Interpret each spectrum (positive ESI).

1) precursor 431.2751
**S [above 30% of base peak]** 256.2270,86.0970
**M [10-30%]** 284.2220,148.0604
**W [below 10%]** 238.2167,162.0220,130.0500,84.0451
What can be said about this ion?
Likely formula C21H38N2O7 ([M+H]+, ion C21H39N2O7+). Estimated probability 0.99. RT = 353 s.
Annotated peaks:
  284.2220 C16H30NO3+
  256.2270 C15H30NO2+
  148.0604 C5H10NO4+
  86.0970 C5H12N+

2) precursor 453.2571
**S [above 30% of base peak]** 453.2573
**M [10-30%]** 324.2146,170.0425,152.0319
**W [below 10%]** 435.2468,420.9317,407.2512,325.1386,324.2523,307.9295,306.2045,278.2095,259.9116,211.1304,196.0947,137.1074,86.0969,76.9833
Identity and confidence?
Likely formula C21H38N2O7 ([M+Na]+, ion C21H38N2NaO7+). Estimated probability 1.00. RT = 353 s.
Annotated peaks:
  453.2573 C21H38N2NaO7+ precursor
  435.2468 C21H36N2NaO6+ (H2O lost)
  407.2512 C20H36N2NaO5+ (CH2O2 lost)
  324.2146 C16H31NNaO4+
  306.2045 C16H29NNaO3+
  278.2095 C15H29NNaO2+
  211.1304 C10H20NaO3+
  196.0947 C8H15NNaO3+
  170.0425 C5H9NNaO4+
  152.0319 C5H7NNaO3+
Candidates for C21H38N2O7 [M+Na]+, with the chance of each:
  0.10 CCCCCCCC(O)CC(=O)NC(CC(C)C)C(=O)NC(CCC(=O)O)C(=O)O (in silico)
  0.05 CCCCCCCC(O)CC(=O)NC(C(=O)NC(CCC(=O)O)C(=O)O)C(C)CC (in silico)
  0.85 other

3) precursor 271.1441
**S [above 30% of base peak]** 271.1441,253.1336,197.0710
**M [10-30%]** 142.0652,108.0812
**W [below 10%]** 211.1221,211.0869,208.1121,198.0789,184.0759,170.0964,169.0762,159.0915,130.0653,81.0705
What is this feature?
Ion formula C16H19N2O2+; adduct and structure open. Estimated probability 0.99. RT = 355 s.
Annotated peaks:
  271.1441 C16H19N2O2+ precursor
  253.1336 C16H17N2O+ (H2O lost)
  211.0869 C13H11N2O+ (C3H8O lost)
  197.0710 C12H9N2O+ (C4H10O lost)
  170.0964 C12H12N+
  142.0652 C10H8N+
  130.0653 C9H8N+
  108.0812 C7H10N+

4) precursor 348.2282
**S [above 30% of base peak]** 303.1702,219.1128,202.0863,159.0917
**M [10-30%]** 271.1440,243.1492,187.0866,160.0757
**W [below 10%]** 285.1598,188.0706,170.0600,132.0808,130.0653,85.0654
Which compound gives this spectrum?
Level 4: C19H29N3O3 | [M+H]+. RT = 355 s.
Annotated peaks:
  303.1702 C17H23N2O3+ (C2H7N lost)
  271.1440 C16H19N2O2+ (C3H11NO lost)
  243.1492 C15H19N2O+
  219.1128 C12H15N2O2+
  202.0863 C12H12NO2+
  188.0706 C11H10NO2+
  187.0866 C11H11N2O+
  160.0757 C10H10NO+
  159.0917 C10H11N2+
  130.0653 C9H8N+

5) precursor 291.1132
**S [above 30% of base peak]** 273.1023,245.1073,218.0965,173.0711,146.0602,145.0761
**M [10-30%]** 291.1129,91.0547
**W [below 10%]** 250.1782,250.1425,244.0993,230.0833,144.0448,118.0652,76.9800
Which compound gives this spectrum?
Ion formula C18H15N2O2+; adduct and structure open. Estimated probability 1.00. RT = 358 s.
Annotated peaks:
  291.1129 C18H15N2O2+ precursor
  273.1023 C18H13N2O+ (H2O lost)
  245.1073 C17H13N2+ (CH2O2 lost)
  218.0965 C16H12N+ (C2H3NO2 lost)
  173.0711 C10H9N2O+
  146.0602 C9H8NO+
  145.0761 C9H9N2+
  144.0448 C9H6NO+
  118.0652 C8H8N+
  91.0547 C7H7+

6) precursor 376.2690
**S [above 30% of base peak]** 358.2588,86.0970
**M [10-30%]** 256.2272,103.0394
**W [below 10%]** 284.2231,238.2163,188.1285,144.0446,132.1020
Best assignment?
Ion formula probably C19H38NO6+. Estimated probability 0.78. RT = 360 s.
Annotated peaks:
  358.2588 C19H36NO5+ (H2O lost)
  256.2272 C15H30NO2+
  188.1285 C9H18NO3+
  144.0446 C9H6NO+
  103.0394 C4H7O3+
  86.0970 C5H12N+

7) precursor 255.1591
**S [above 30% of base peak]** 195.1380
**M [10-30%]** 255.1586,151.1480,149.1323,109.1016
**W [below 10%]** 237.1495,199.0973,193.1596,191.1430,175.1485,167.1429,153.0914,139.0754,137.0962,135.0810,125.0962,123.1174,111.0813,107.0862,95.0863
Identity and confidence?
Ion formula C14H23O4+; adduct and structure open. Estimated probability 0.99. RT = 364 s.
Annotated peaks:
  255.1586 C14H23O4+ precursor
  195.1380 C12H19O2+ (C2H4O2 lost)
  193.1596 C13H21O+ (CH2O3 lost)
  191.1430 C13H19O+ (CH2O2 + H2O lost)
  167.1429 C11H19O+ (C3H4O3 lost)
  151.1480 C11H19+
  149.1323 C11H17+
  139.0754 C8H11O2+
  137.0962 C9H13O+
  125.0962 C8H13O+
  109.1016 C8H13+
  95.0863 C7H11+

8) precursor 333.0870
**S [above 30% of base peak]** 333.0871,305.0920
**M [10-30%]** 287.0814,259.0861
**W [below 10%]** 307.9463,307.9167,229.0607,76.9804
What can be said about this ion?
Likely formula C19H12N2O4 ([M+H]+, ion C19H13N2O4+). Class: Harmala alkaloids. Estimated probability 1.00. RT = 368 s.
Annotated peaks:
  333.0871 C19H13N2O4+ precursor
  305.0920 C18H13N2O3+ (CO lost)
  287.0814 C18H11N2O2+ (CH2O2 lost)
  259.0861 C17H11N2O+ (C2H2O3 lost)
  229.0607 C12H9N2O3+
Candidates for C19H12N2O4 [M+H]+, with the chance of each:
  0.18 O=C(O)c1cc2c([nH]c3ccccc32)c(C(=O)c2ccc(O)cc2)n1 (in silico)
  0.82 other

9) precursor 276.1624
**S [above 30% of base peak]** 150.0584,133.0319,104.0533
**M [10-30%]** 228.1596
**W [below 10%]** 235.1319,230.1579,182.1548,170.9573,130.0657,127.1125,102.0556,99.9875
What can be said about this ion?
Level 2: Met-C8:0 | C13H25NO3S | [M+H]+ | CCCCCCCC(=O)NC(CCSC)C(=O)O. RT = 369 s.
Annotated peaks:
  230.1579 C12H24NOS+ (CH2O2 lost)
  228.1596 C12H22NO3+ (CH4S lost)
  182.1548 C11H20NO+ (C2H6O2S lost)
  150.0584 C5H12NO2S+ (*NC(CCSC)C(=O)O)
  133.0319 C5H9O2S+ (*C(CCSC)C(=O)O)
  127.1125 C8H15O+ (*C(=O)CCCCCCC)
  104.0533 C4H10NS+
  102.0556 C4H8NO2+

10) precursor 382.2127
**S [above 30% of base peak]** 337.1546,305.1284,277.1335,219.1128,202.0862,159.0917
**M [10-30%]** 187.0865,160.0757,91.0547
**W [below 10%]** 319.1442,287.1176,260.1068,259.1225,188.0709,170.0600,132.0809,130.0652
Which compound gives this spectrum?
Ion formula probably C22H28N3O3+. Estimated probability 0.51. RT = 370 s.
Annotated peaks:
  337.1546 C20H21N2O3+ (C2H7N lost)
  319.1442 C20H19N2O2+ (C2H9NO lost)
  305.1284 C19H17N2O2+ (C3H11NO lost)
  277.1335 C18H17N2O+
  219.1128 C12H15N2O2+
  202.0862 C12H12NO2+
  187.0865 C11H11N2O+
  170.0600 C11H8NO+
  160.0757 C10H10NO+
  159.0917 C10H11N2+
  132.0809 C9H10N+
  130.0652 C9H8N+
  91.0547 C7H7+

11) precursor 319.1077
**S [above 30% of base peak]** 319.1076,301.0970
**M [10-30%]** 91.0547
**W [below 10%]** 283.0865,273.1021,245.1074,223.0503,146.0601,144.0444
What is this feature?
Likely formula C19H14N2O3 ([M+H]+, ion C19H15N2O3+). Estimated probability 0.71. RT = 378 s.
Annotated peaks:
  319.1076 C19H15N2O3+ precursor
  301.0970 C19H13N2O2+ (H2O lost)
  283.0865 C19H11N2O+ (2 H2O lost)
  273.1021 C18H13N2O+ (CH2O2 lost)
  245.1074 C17H13N2+ (C2H2O3 lost)
  223.0503 C13H7N2O2+ (C6H8O lost)
  146.0601 C9H8NO+
  144.0444 C9H6NO+
  91.0547 C7H7+

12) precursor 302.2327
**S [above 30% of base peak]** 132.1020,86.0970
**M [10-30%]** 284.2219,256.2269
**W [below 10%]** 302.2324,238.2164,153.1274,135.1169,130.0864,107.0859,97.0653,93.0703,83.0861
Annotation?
Likely formula C16H31NO4 ([M+H]+, ion C16H32NO4+). Class: Carboxylic acids and derivatives. Estimated probability 0.99. RT = 378 s.
Annotated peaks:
  302.2324 C16H32NO4+ precursor
  284.2219 C16H30NO3+ (H2O lost)
  256.2269 C15H30NO2+ (CH2O2 lost)
  238.2164 C15H28NO+ (CH2O2 + H2O lost)
  135.1169 C10H15+
  132.1020 C6H14NO2+
  86.0970 C5H12N+

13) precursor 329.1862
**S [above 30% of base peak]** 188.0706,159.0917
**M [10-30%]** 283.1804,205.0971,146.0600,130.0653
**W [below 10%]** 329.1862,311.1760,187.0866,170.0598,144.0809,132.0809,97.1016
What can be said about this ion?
Likely formula C19H24N2O3 ([M+H]+, ion C19H25N2O3+). Class: Carboxylic acids and derivatives. Estimated probability 0.91. RT = 379 s.
Annotated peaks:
  329.1862 C19H25N2O3+ precursor
  283.1804 C18H23N2O+ (CH2O2 lost)
  205.0971 C11H13N2O2+
  188.0706 C11H10NO2+
  187.0866 C11H11N2O+
  159.0917 C10H11N2+
  146.0600 C9H8NO+
  132.0809 C9H10N+
  130.0653 C9H8N+
  97.1016 C7H13+

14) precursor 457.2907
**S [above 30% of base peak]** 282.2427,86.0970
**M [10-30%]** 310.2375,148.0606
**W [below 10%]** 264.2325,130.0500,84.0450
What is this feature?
Likely formula C23H40N2O7 ([M+H]+, ion C23H41N2O7+). Another ion of the same compound would help confirm this. Estimated probability 0.91. RT = 379 s.
Annotated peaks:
  310.2375 C18H32NO3+
  282.2427 C17H32NO2+
  264.2325 C17H30NO+
  148.0606 C5H10NO4+
  86.0970 C5H12N+

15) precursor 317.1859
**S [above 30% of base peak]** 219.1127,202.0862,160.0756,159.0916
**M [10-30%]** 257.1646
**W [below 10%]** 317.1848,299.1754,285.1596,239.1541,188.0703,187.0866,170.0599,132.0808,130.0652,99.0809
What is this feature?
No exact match. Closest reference: a known compound, CCCCCC(=O)NC(Cc1c[nH]c2ccccc12)C(=O)O ([M+H]+ 303.1703), shifted by +14.0157 (+CH2). Ion C18H25N2O3+, neutral C18H24N2O3. Likely change: one more CH2 (methylated form or homolog). RT = 379 s.
Annotated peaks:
  317.1848 C18H25N2O3+ precursor
  299.1754 C18H23N2O2+ (H2O lost)
  285.1596 C17H21N2O2+ (CH4O lost)
  257.1646 C16H21N2O+ (C2H4O2 lost)
  239.1541 C16H19N2+ (C2H6O3 lost)
  219.1127 C12H15N2O2+ (C6H10O lost)
  202.0862 C12H12NO2+
  188.0703 C11H10NO2+
  187.0866 C11H11N2O+
  170.0599 C11H8NO+
  160.0756 C10H10NO+
  159.0916 C10H11N2+
  132.0808 C9H10N+
  130.0652 C9H8N+
  99.0809 C6H11O+

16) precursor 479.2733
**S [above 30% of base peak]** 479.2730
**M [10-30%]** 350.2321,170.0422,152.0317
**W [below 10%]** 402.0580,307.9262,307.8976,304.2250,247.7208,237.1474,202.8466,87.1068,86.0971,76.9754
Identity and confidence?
Likely formula C23H40N2O7 ([M+Na]+, ion C23H40N2NaO7+). Estimated probability 0.95. RT = 380 s.
Annotated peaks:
  479.2730 C23H40N2NaO7+ precursor
  350.2321 C20H32NO4+
  304.2250 C17H31NNaO2+
  237.1474 C12H22NaO3+
  170.0422 C5H9NNaO4+
  152.0317 C5H7NNaO3+
  86.0971 C5H12N+

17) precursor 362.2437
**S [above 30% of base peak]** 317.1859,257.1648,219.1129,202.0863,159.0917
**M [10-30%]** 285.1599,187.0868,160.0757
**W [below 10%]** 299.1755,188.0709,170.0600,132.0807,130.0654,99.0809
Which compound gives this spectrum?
Ion formula probably C20H32N3O3+. Estimated probability 0.59. RT = 380 s.
Annotated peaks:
  317.1859 C18H25N2O3+ (C2H7N lost)
  299.1755 C18H23N2O2+ (C2H9NO lost)
  285.1599 C17H21N2O2+ (C3H11NO lost)
  257.1648 C16H21N2O+
  219.1129 C12H15N2O2+
  202.0863 C12H12NO2+
  187.0868 C11H11N2O+
  160.0757 C10H10NO+
  159.0917 C10H11N2+
  130.0654 C9H8N+

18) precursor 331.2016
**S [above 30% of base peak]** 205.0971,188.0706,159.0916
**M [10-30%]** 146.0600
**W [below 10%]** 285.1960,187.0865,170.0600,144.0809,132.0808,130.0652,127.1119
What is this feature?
Level 2: Trp-C8:0 | C19H26N2O3 | [M+H]+ | CCCCCCCC(=O)NC(Cc1c[nH]c2ccccc12)C(=O)O. RT = 383 s.
Annotated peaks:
  285.1960 C18H25N2O+ (CH2O2 lost)
  205.0971 C11H13N2O2+ (*NC(Cc1c[nH]c2ccccc12)C(=O)O)
  188.0706 C11H10NO2+ (*C(Cc1c[nH]c2ccccc12)C(=O)O)
  187.0865 C11H11N2O+
  170.0600 C11H8NO+
  159.0916 C10H11N2+ tryptophan immonium
  146.0600 C9H8NO+
  144.0809 C10H10N+
  132.0808 C9H10N+ (*Cc1c[nH]c2ccccc12)
  130.0652 C9H8N+ indolylmethyl (quinolinium)
  127.1119 C8H15O+ (*C(=O)CCCCCCC)

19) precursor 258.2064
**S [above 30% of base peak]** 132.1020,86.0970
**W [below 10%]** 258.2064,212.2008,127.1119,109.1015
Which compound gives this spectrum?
Likely formula C14H27NO3 ([M+H]+, ion C14H28NO3+). Class: Carboxylic acids and derivatives. Estimated probability 1.00. RT = 384 s.
Annotated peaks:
  258.2064 C14H28NO3+ precursor
  212.2008 C13H26NO+ (CH2O2 lost)
  132.1020 C6H14NO2+
  127.1119 C8H15O+
  86.0970 C5H12N+
Candidates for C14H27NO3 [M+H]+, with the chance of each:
  0.14 Leu-C8:0, CCCCCCCC(=O)NC(CC(C)C)C(=O)O
  0.06 3-methyl-2-(octanoylamino)pentanoic acid, CCCCCCCC(=O)NC(C(=O)O)C(C)CC (in silico)
  0.80 other

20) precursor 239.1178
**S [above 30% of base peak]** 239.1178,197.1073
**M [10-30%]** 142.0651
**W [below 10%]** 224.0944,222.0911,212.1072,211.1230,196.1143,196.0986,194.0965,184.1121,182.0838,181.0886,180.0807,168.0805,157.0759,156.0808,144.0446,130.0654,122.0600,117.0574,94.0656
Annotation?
Ion formula C15H15N2O+; adduct and structure open. Class: Indoles and derivatives. Estimated probability 1.00. RT = 384 s.
Annotated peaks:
  239.1178 C15H15N2O+ precursor
  222.0911 C15H12NO+ (NH3 lost)
  211.1230 C14H15N2+ (CO lost)
  197.1073 C13H13N2+ (C2H2O lost)
  194.0965 C14H12N+ (CH3NO lost)
  184.1121 C13H14N+ (C2HNO lost)
  180.0807 C13H10N+ (C2H5NO lost)
  144.0446 C9H6NO+ (C6H9N lost)
  142.0651 C10H8N+ (C5H7NO lost)
  130.0654 C9H8N+
  94.0656 C6H8N+

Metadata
Source: Pseudomonas sp.
Instrument: Q-Exactive
Study design: Non-targeted MS/MS screening of three Pseudomonas isolates from agricultural soils that produce surfactant molecules. Cultures of each strain were analysed, apparently at different conditions or extraction types, alongside blanks and a QC.
Strain: SVMP4
Dataset: Non-targted MS/MS Natural Product Screening of Pseudomonas strains
Keywords: Natural Product Discovery, Pseudomonas, MS/MS
